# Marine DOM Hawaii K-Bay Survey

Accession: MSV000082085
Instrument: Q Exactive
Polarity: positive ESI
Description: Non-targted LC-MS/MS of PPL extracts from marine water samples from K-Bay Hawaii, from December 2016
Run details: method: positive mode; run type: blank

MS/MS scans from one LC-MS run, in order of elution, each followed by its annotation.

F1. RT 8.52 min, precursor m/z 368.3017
20-100%: m/z 117.0910 [C6H13O2+] 175.1327 [C9H19O3+]
5-20%: m/z 118.0947 345.0418 351.2741 [C18H39O6+ (loss of NH3)]
-> Ion C18H42NO6+, likely [M+NH4]+ of C18H38O6; structure open. Likely class: Organooxygen compounds.
Chance of each structure for C18H38O6 [M+NH4]+: CCCOCC(C)OCC(C)OCC(C)OCC(C)OCC(C)O: 0.16 | CC(O)COC(C)COC(C)COC(C)COC(C)COC(C)C (in silico): 0.13 | CCCOC(C)COC(C)COC(C)COC(C)COC(C)CO: 0.11 | CCCOCCCOCCCOCCCOCCCOCCCO: 0.10 | none of these: 0.50

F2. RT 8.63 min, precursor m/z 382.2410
20-100%: m/z 87.0442 [C4H7O2+] 101.0597 [C5H9O2+] 365.1876
0-5%: m/z 88.0475
-> The ion is C17H36NO8+.

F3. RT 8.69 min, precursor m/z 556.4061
20-100%: m/z 97.0648 [C6H9O+] 115.0754 [C6H11O2+] 117.0910 [C6H13O2+] 175.1329 [C9H19O3+]
5-20%: m/z 116.0789 173.1171 [C9H17O3+] 233.1746 [C12H25O4+] 447.3480
-> Ion C27H58NO10+, likely [M+NH4]+ of C27H54O10; structure open.

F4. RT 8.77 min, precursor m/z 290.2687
20-100%: m/z 242.2478 [C15H32NO+ (loss of CH4O2)] 290.2685 [precursor]
5-20%: m/z 88.0757 [C4H10NO+] 122.0812 [C4H12NO3+] 243.2516
0-5%: m/z 90.9767 118.0862 [C5H12NO2+] 272.2581 [C16H34NO2+ (loss of H2O)]
-> Ion C16H36NO3+, likely [M+H]+ of C16H35NO3; structure open. Likely class: Organonitrogen compounds.
Chance of each structure for C16H35NO3 [M+H]+: N,N-bis(2-hydroxyethyl)dodecan-1-amine oxide, CCCCCCCCCCCC[N+]([O-])(CCO)CCO: 0.46 | none of these: 0.54

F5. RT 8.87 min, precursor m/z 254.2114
20-100%: m/z 81.0701 [C6H9+] 95.0855 [C7H11+] 109.1010 [C8H13+] 121.1011 [C9H13+] 135.1166 [C10H15+] 195.1376 [C12H19O2+ (loss of C3H9N)] 208.2058 [C14H26N+ (loss of CH2O2)] 254.2114 [precursor]
5-20%: m/z 83.0856 [C6H11+] 93.0701 [C7H9+] 97.1010 [C7H13+] 107.0855 [C8H11+] 111.0801 [C7H11O+] 124.1119 [C8H14N+] 149.1331 [C11H17+] 191.1803 [C14H23+ (loss of CH5NO2)] 209.1899 [C14H25O+ (loss of CH3NO)] 209.2088
-> The ion is C15H28NO2+.

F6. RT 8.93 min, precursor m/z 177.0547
20-100%: m/z 149.0234 [C8H5O3+ (loss of C2H4)]
5-20%: m/z 119.0491 [C8H7O+ (loss of C2H2O2)] 150.0267
0-5%: m/z 121.0284 [C7H5O2+ (loss of C3H4O)]
-> The ion is C10H9O3+. May be an in-source fragment.

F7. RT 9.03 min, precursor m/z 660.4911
20-100%: m/z 103.0757 [C5H11O2+] 117.0910 [C6H13O2+] 175.1331 [C9H19O3+]
5-20%: m/z 97.0322 99.0805 [C6H11O+] 101.0598 [C5H9O2+] 115.0753 [C6H11O2+] 155.0528 161.1173 [C8H17O3+] 233.1756 [C12H25O4+] 252.2838 262.9231 294.0510 411.9830
0-5%: m/z 87.0437 [C4H7O2+]
-> Ion C32H70NO12+, likely [M+NH4]+ of C32H66O12; structure open.
Chance of each structure for C32H66O12 [M+NH4]+: CC(O)COC(C)COC(C)COC(C)COC(C)COC(C)COC(C)COC(C)COC(C)COC(C)COCCO (in silico): 0.08 | CC(CO)OCC(C)OCC(C)OCC(C)OCC(C)OCC(C)OCC(C)OCC(C)OCC(C)OCC(C)OCCO (in silico): 0.06 | CCOCC(O)COC(C)COC(C)COC(C)COC(C)COC(C)COC(C)COC(C)COC(C)COC(C)CO: 0.04 | none of these: 0.82

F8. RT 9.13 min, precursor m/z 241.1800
20-100%: m/z 81.0702 [C6H9+] 91.0544 [C7H7+] 93.0699 [C7H9+] 95.0856 [C7H11+] 97.0648 [C6H9O+] 107.0855 [C8H11+] 109.1011 [C8H13+] 121.1012 [C9H13+] 131.0855 [C10H11+] 145.1012 [C11H13+ (loss of C3H12O3)] 147.1168 [C11H15+ (loss of C3H10O3)] 187.1481 [C14H19+ (loss of 3 H2O)] 223.1693 [C14H23O2+ (loss of H2O)] 224.1731
5-20%: m/z 83.0856 [C6H11+] 105.0699 [C8H9+] 205.1584 [C14H21O+ (loss of 2 H2O)] 241.1794 [precursor]
-> The ion is C14H25O3+.

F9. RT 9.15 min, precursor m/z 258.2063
20-100%: m/z 163.1482 [C12H19+ (loss of C2H9NO3)] 180.1747 [C12H22N+ (loss of C2H6O3)] 226.1802 [C13H24NO2+ (loss of CH4O)] 227.1837
5-20%: m/z 81.0701 [C6H9+] 83.0856 [C6H11+] 95.0856 [C7H11+] 97.1011 [C7H13+] 107.0854 [C8H11+] 121.1011 [C9H13+] 173.1324 [C13H17+ (loss of CH11NO3)] 181.1586 [C12H21O+ (loss of C2H7NO2)] 181.1778 223.1692 [C14H23O2+ (loss of H2O + NH3)]
0-5%: m/z 208.1697 [C13H22NO+ (loss of CH6O2)]
-> Ion C14H28NO3+, likely [M+H]+ of C14H27NO3; structure open.
Chance of each structure for C14H27NO3 [M+H]+: COC(=O)CCCCCCCCCCCC(N)=O (in silico): 0.09 | 14-amino-14-oxotetradecanoic acid, NC(=O)CCCCCCCCCCCCC(=O)O (in silico): 0.03 | none of these: 0.88

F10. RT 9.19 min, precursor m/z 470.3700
20-100%: m/z 87.0806 [C5H11O+] 145.1224 [C8H17O2+]
5-20%: m/z 117.0910 [C6H13O2+] 171.1381 [C10H19O2+] 203.1642 [C11H23O3+]
-> Ion C23H52NO8+, likely [M+NH4]+ of C23H48O8; structure open. Likely class: Organooxygen compounds.
Chance of each structure for C23H48O8 [M+NH4]+: CCOCC(C)OCC(C)OCC(C)OCC(C)OCC(C)OCC(C)OCC(C)O: 0.25 | CCOC(C)COC(C)COC(C)COC(C)COC(C)COC(C)COC(C)CO: 0.07 | none of these: 0.68

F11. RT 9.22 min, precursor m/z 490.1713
20-100%: m/z 89.0599 [C4H9O2+] 149.0234 [C8H5O3+] 193.0494 [C10H9O4+] 237.0756 [C12H13O5+] 281.1022 [C14H17O6+] 473.1451 [C24H25O10+ (loss of NH3)]
5-20%: m/z 90.9768 133.0858 [C6H13O3+] 150.0270 194.0528 474.1463
-> Ion C24H28NO10+, likely [M+NH4]+ of C24H24O10; structure open. Likely class: Carboxylic acids and derivatives.
Chance of each structure for C24H24O10 [M+NH4]+: O=C1OCCOCCOC(=O)c2ccccc2C(=O)OCCOCCOC(=O)c2ccccc21: 0.30 | O=C1OCCOCCOC(=O)c2ccc(cc2)C(=O)OCCOCCOC(=O)c2ccc1cc2: 0.24 | none of these: 0.46

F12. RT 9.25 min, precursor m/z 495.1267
20-100%: m/z 495.1260 [precursor]
5-20%: m/z 101.0597 [C5H9O2+] 347.1115
0-5%: m/z 88.1228 167.8274 348.2280 430.1633
-> Ion C24H24NaO10+, likely [M+Na]+ of C24H24O10; structure open. Likely class: Carboxylic acids and derivatives. Another ion of the same compound would help confirm this.

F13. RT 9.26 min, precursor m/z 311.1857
20-100%: m/z 209.1172 [C12H17O3+] 237.1121 [C13H17O4+ (loss of C4H10O)]
5-20%: m/z 148.0870 153.0547 [C8H9O3+] 181.0496 [C9H9O4+] 191.1071 [C12H15O2+] 210.1202 238.1156 255.1226 [C13H19O5+ (loss of C4H8)] 293.1736 [C17H25O4+ (loss of H2O)] 311.1845 [precursor]
0-5%: m/z 189.1127 [C9H17O4+]
-> Ion formula probably C17H27O5+.

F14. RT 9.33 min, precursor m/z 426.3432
20-100%: m/z 117.0910 [C6H13O2+] 175.1329 [C9H19O3+]
5-20%: m/z 101.0961 [C6H13O+] 115.0753 [C6H11O2+] 118.0943 233.1749 [C12H25O4+] 409.3170 [C21H45O7+ (loss of NH3)]
-> Ion C21H48NO7+, likely [M+NH4]+ of C21H44O7; structure open. Likely class: Organooxygen compounds.
Chance of each structure for C21H44O7 [M+NH4]+: CC(O)COC(C)COC(C)COC(C)COC(C)COC(C)COC(C)C (in silico): 0.14 | CC(C)OC(C)COC(C)COC(C)COC(C)COC(C)COC(C)CO: 0.06 | CCCOCC(C)OCC(C)OCC(C)OCC(C)OCC(C)OCC(C)O (in silico): 0.05 | CCCOC(C)COC(C)COC(C)COC(C)COC(C)COC(C)CO (in silico): 0.03 | none of these: 0.72

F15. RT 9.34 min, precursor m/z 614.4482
20-100%: m/z 115.0753 [C6H11O2+] 117.0909 [C6H13O2+]
5-20%: m/z 97.0648 [C6H9O+] 175.1329 [C9H19O3+]
0-5%: m/z 116.0787 233.1750 [C12H25O4+]
-> Ion C30H64NO11+, likely [M+NH4]+ of C30H60O11; structure open. Likely class: Organooxygen compounds.
Chance of each structure for C30H60O11 [M+NH4]+: CC(O)COC(C)COC(C)COC(C)COC(C)COC(C)COC(C)COC(C)COC(C)COCC1CO1 (in silico): 0.14 | CC(CO)OCC(C)OCC(C)OCC(C)OCC(C)OCC(C)OCC(C)OCC(C)OCC(C)OCC1CO1 (in silico): 0.03 | none of these: 0.83

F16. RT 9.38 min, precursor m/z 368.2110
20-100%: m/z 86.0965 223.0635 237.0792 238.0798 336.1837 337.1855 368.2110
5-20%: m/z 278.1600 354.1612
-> Unknown.

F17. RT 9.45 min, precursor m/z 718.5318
20-100%: m/z 103.0752 [C5H11O2+] 117.0909 [C6H13O2+] 175.1327 [C9H19O3+]
5-20%: m/z 115.0753 [C6H11O2+] 161.1170 [C8H17O3+] 226.9518 233.1749 [C12H25O4+] 447.3476
0-5%: m/z 89.0599 [C4H9O2+]
-> Ion C35H76NO13+, likely [M+NH4]+ of C35H72O13; structure open.
Chance of each structure for C35H72O13 [M+NH4]+: CC(O)COC(C)COC(C)COC(C)COC(C)COC(C)COC(C)COC(C)COC(C)COC(C)COC(C)COCCO (in silico): 0.12 | CC(CO)OCC(C)OCC(C)OCC(C)OCC(C)OCC(C)OCC(C)OCC(C)OCC(C)OCC(C)OCC(C)OCCO (in silico): 0.04 | none of these: 0.84

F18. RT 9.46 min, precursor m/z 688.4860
20-100%: m/z 117.0910 [C6H13O2+] 131.0702 [C6H11O3+]
5-20%: m/z 103.0752 [C5H11O2+] 115.0752 [C6H11O2+] 132.0734 175.1332 [C9H19O3+] 189.1114 [C9H17O4+] 447.3478
0-5%: m/z 90.9766 101.0593 [C5H9O2+]
-> Ion C33H70NO13+, likely [M+NH4]+ of C33H66O13; structure open.
Chance of each structure for C33H66O13 [M+NH4]+: CC(O)COC(C)COC(C)COC(C)COC(C)COC(C)COC(C)COC(C)COC(C)COC(C)COC(C)C(=O)O (in silico): 0.12 | CC(O)COC(C)COC(C)COC(C)COC(C)COC(C)COC(C)COC(C)COC(C)COC(C)COCCC(=O)O: 0.06 | none of these: 0.82

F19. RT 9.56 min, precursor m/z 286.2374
20-100%: m/z 81.0700 [C6H9+] 83.0857 [C6H11+] 95.0855 [C7H11+] 97.1012 [C7H13+] 109.1012 [C8H13+] 119.0855 [C9H11+] 133.1011 [C10H13+] 175.1481 [C13H19+] 193.1586 [C13H21O+ (loss of C3H11NO2)] 210.1852 [C13H24NO+ (loss of C3H8O2)] 211.1695 [C13H23O2+ (loss of C3H9NO)] 228.1958 [C13H26NO2+ (loss of C3H6O)] 229.1993
5-20%: m/z 93.0699 [C7H9+] 111.0804 [C7H11O+] 147.1169 [C11H15+] 151.1482 [C11H19+] 176.1514
-> The ion is C16H32NO3+.

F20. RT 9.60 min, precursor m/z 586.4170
20-100%: m/z 87.0442 [C4H7O2+] 117.0910 [C6H13O2+] 145.0859 [C7H13O3+] 175.1332 [C9H19O3+]
5-20%: m/z 88.0477 101.0594 [C5H9O2+] 101.0961 [C6H13O+] 115.0753 [C6H11O2+] 233.1751 [C12H25O4+] 447.3460
-> Ion C28H60NO11+, likely [M+NH4]+ of C28H56O11; structure open.

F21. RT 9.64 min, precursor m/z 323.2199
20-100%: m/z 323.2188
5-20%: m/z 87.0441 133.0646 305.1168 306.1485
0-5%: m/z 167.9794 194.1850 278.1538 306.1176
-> No confident match or formula.

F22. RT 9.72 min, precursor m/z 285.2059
20-100%: m/z 81.0700 [C6H9+] 83.0857 [C6H11+] 93.0699 [C7H9+] 95.0856 [C7H11+] 97.1011 [C7H13+] 107.0856 [C8H11+] 109.1010 [C8H13+] 119.0852 [C9H11+] 121.1011 [C9H13+] 133.1009 135.1164 [C10H15+] 137.0959 [C9H13O+] 147.1167 [C11H15+] 203.1790 [C15H23+ (loss of CH6O4)] 221.1905 [C15H25O+ (loss of CH2O2 + H2O)] 249.1845 [C16H25O2+ (loss of 2 H2O)] 250.1878 285.2057 [precursor]
-> Level 3: related to the [M+H]+ ion of 8-hydroxy-8-(3-octyloxiran-2-yl)octanoic acid, CCCCCCCCC1OC1C(O)CCCCCCC(=O)O, with -C2H6 (-30.0470 Da). Formula C16H28O4, [M+H]+. The formula is firmer than the structure.

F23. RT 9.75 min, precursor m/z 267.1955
20-100%: m/z 79.0545 [C6H7+] 81.0700 [C6H9+] 83.0857 [C6H11+] 90.9767 91.0541 [C7H7+] 93.0700 [C7H9+] 95.0855 [C7H11+] 97.1013 [C7H13+] 107.0856 [C8H11+] 109.1012 [C8H13+] 119.0855 [C9H11+] 121.1011 [C9H13+] 123.1170 [C9H15+] 133.1011 [C10H13+] 135.1168 [C10H15+] 147.1166 [C11H15+] 203.1788 [C15H23+ (loss of CH2O2 + H2O)] 249.1848 [C16H25O2+ (loss of H2O)]
-> The ion is C16H27O3+.

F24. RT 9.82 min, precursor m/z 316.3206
20-100%: m/z 316.3207 [precursor]
5-20%: m/z 88.0759 106.0862 224.1192 298.3101 [C19H40NO+ (loss of H2O)]
0-5%: m/z 81.0701 [C6H9+] 83.0854 [C6H11+] 95.0852 [C7H11+] 109.1012 [C8H13+] 121.1011 [C9H13+] 123.1168 [C9H15+] 133.0645 139.1113 [C9H15O+] 167.1066 185.1172 209.0947 223.1103 249.1848
-> The ion is C19H42NO2+. Likely class: Fatty Acyls.

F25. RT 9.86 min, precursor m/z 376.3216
20-100%: m/z 156.1385 [C9H18NO+] 376.3212 [precursor]
5-20%: m/z 98.0965 [C6H12N+] 114.0918 [C6H12NO+] 157.1422
0-5%: m/z 115.0990
-> The ion is C24H42NO2+. Likely class: Benzene and substituted derivatives.

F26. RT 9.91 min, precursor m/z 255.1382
20-100%: m/z 105.0336 [C7H5O+] 209.1326 [C16H17+ (loss of CH2O2)] 222.1042 [C16H14O+•] 237.1276 [C17H17O+ (loss of H2O)] 255.1382 [precursor]
5-20%: m/z 91.0542 [C7H7+] 106.0369 115.0543 [C9H7+] 131.0856 [C10H11+] 135.0809 [C9H11O+] 159.0807 [C11H11O+ (loss of C6H8O)] 163.0754 [C10H11O2+ (loss of C7H8)] 179.0854 [C14H11+ (loss of C3H8O2)] 194.1088 [C15H14+•] 199.0760 [C13H11O2+ (loss of C4H8)] 223.1079 227.1430 [C16H19O+ (loss of CO)] 238.1315
-> The ion is C17H19O2+.

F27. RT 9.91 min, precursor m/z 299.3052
20-100%: m/z 265.2161 282.2788 [C18H36NO+ (loss of NH3)] 283.2823
5-20%: m/z 81.0701 [C6H9+] 83.0857 [C6H11+] 95.0857 [C7H11+] 109.1015 [C8H13+] 299.3062 [precursor]
-> The ion is C18H39N2O+. Likely class: Fatty Acyls.

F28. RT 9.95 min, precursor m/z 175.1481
20-100%: m/z 119.0857 [C9H11+ (loss of C4H8)] 133.1010 [C10H13+ (loss of C3H6)] 175.1480 [precursor]
5-20%: m/z 81.0701 [C6H9+ (loss of C7H10)] 91.0544 [C7H7+ (loss of C6H12)] 93.0701 [C7H9+ (loss of C6H10)] 105.0700 [C8H9+ (loss of C5H10)] 107.9664 118.0861 135.0444 147.1166 [C11H15+ (loss of C2H4)] 158.0718
0-5%: m/z 79.0546 [C6H7+ (loss of C7H12)] 107.0857 [C8H11+ (loss of C5H8)] 120.0888 131.0855 [C10H11+ (loss of C3H8)] 134.0712 148.0868
-> The ion is C13H19+. May be an in-source fragment.

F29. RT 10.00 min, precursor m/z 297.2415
20-100%: m/z 79.0546 [C6H7+] 81.0701 [C6H9+] 83.0857 [C6H11+] 93.0701 [C7H9+] 95.0855 [C7H11+] 97.0648 [C6H9O+] 107.0854 [C8H11+] 109.1012 [C8H13+] 121.1011 [C9H13+] 123.1169 [C9H15+] 133.1012 [C10H13+] 135.1169 [C10H15+] 147.1164 [C11H15+] 247.2061 [C17H27O+ (loss of CH6O2)] 251.1430 265.2158 [C17H29O2+ (loss of CH4O)] 266.2177 279.2322 [C18H31O2+ (loss of H2O)]
-> The ion is C18H33O3+.
